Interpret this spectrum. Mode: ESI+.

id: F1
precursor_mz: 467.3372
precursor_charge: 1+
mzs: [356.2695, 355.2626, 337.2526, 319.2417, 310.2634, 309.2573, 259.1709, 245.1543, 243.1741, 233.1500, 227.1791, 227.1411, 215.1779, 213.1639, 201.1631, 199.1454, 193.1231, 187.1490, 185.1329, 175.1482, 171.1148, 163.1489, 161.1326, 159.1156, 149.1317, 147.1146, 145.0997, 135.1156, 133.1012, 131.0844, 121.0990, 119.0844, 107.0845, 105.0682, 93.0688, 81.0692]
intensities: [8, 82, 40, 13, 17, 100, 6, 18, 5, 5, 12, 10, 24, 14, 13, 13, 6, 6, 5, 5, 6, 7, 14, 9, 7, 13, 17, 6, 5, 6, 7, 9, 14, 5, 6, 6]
label: [null, "C24H35O2+", "C24H33O+", "C24H31+", null, null, null, null, "C17H23O+", null, "C17H23+", "C16H19O+", "C16H23+", null, "C15H21+", null, null, null, null, null, "C13H15+", null, "C12H17+", "C12H15+", "C11H17+", null, "C11H13+", "C10H15+", "C10H13+", "C10H11+", null, "C9H11+", "C8H11+", null, "C7H9+", "C6H9+"]
ID: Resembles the [M+H]+ spectrum of a known compound (CC(CCC(=O)OCCCO)C1CCC2C3CCC4CC(O)CCC4(C)C3CC(=O)C12C, m/z 449.3262); the precursor differs by +H2O. Ion formula C27H47O6+. Suggests water added: a hydrated form, or a less dehydrated ion of the same compound. The link is tentative. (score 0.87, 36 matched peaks). It comes off at 5.1 min.

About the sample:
Organism or sample type: Acinonyx jubatus
Acquired on: maXis
Preparation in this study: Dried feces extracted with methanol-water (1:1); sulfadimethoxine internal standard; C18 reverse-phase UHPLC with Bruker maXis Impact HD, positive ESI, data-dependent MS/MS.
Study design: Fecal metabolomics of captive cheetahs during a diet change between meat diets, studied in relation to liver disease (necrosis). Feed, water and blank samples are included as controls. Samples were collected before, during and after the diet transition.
Sample metadata: method: C18 positive ESI maXis; material: feces; treatment: original diet (Special Beef); health: unhealthy
Data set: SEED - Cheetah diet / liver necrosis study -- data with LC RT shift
